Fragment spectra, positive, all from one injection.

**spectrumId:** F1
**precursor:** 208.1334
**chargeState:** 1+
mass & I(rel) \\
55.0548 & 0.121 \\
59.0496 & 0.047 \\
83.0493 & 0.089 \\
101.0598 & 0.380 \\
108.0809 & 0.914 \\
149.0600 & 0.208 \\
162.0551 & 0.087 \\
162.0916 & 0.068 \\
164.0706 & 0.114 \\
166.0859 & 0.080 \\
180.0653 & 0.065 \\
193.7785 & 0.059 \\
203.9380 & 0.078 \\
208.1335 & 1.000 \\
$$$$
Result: Ion formula C12H18NO2+; adduct and structure open. Elutes at 0.5 min.
Peak assignments: m/z 55.0548 C4H7+; m/z 59.0496 C3H7O+; m/z 83.0493 C5H7O+; m/z 101.0598 C5H9O2+; m/z 108.0809 C7H10N+; m/z 149.0600 C9H9O2+ loss of C3H9N; m/z 162.0916 C10H12NO+ loss of C2H6O; m/z 164.0706 C9H10NO2+ loss of C3H8; m/z 166.0859 C9H12NO2+ loss of C3H6; m/z 208.1335 precursor

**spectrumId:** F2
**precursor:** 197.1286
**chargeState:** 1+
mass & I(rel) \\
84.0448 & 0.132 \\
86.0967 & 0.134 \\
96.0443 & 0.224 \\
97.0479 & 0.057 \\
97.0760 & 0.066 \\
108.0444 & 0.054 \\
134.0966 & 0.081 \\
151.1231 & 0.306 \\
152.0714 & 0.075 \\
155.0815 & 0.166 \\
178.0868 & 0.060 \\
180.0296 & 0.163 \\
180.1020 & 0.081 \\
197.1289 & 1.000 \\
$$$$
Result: Ion formula C10H17N2O2+; adduct and structure open. Elutes at 0.5 min.
Peak assignments: m/z 84.0448 C4H6NO+; m/z 86.0967 C5H12N+; m/z 96.0443 C5H6NO+; m/z 97.0760 C5H9N2+; m/z 108.0444 C6H6NO+ loss of C4H11NO; m/z 134.0966 C9H12N+ loss of CH5NO2; m/z 151.1231 C9H15N2+ loss of CH2O2; m/z 152.0714 C8H10NO2+ loss of C2H7N; m/z 155.0815 C7H11N2O2+ loss of C3H6; m/z 180.1020 C10H14NO2+ loss of NH3; m/z 197.1289 precursor

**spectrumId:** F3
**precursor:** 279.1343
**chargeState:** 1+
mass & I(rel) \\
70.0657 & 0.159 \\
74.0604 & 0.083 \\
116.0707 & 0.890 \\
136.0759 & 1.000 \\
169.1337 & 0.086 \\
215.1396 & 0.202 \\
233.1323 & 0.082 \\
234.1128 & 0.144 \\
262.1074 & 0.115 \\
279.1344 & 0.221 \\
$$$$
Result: Level 3: C14H18N2O4 | [M+H]+ | tyrosyl-proline or isomer | NC(Cc1ccc(O)cc1)C(=O)N1CCCC1C(=O)O. Elutes at 0.6 min.
Peak assignments: m/z 70.0657 C4H8N+; m/z 116.0707 C5H10NO2+; m/z 136.0759 C8H10NO+; m/z 234.1128 C13H16NO3+ loss of CH3NO; m/z 262.1074 C14H16NO4+ loss of NH3; m/z 279.1344 precursor

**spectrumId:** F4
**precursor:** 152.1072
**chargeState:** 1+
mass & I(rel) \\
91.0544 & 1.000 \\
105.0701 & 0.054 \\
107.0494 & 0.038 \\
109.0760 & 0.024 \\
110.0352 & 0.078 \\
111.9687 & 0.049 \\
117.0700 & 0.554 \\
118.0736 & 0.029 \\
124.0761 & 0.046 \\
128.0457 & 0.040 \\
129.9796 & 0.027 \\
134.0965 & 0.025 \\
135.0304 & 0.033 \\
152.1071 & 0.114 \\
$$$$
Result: Ion formula C9H14NO+; adduct and structure open. Likely class: Benzene and substituted derivatives. Elutes at 0.6 min.
Peak assignments: m/z 91.0544 C7H7+ loss of C2H7NO; m/z 105.0701 C8H9+ loss of CH5NO; m/z 117.0700 C9H9+ loss of H2O + NH3; m/z 124.0761 C7H10NO+ loss of C2H4; m/z 152.1071 precursor

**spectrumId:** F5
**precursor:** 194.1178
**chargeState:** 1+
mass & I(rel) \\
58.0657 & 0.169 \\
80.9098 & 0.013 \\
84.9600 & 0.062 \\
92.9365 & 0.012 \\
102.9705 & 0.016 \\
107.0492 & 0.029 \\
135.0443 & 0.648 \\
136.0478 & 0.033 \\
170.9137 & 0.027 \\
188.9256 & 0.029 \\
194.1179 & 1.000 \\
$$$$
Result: Ion formula C11H16NO2+; adduct and structure open. Elutes at 1.6 min.
Chance of each structure for C11H16NO2 [M]+: (4-carboxyphenyl)methyl-trimethylazanium, C[N+](C)(C)Cc1ccc(C(=O)O)cc1, p=0.32; (3-carboxyphenyl)methyl-trimethylazanium, C[N+](C)(C)Cc1cccc(C(=O)O)c1, p=0.05; something else, p=0.63
Peak assignments: m/z 58.0657 C3H8N+; m/z 107.0492 C7H7O+ loss of C4H9NO; m/z 135.0443 C8H7O2+ loss of C3H9N; m/z 194.1179 precursor

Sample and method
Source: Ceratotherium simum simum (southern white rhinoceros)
Mass spectrometer: Q Exactive
Run details: method: C18 reverse phase, positive ESI, Q Exactive; setting: zoo; material: feces; health: healthy; sex: female; latitude and longitude as deposited: 32.88 N, 117.23 W; extract: methanol-water (1:1)
Data set: SD Zoo - Rhino fecal samples 2019
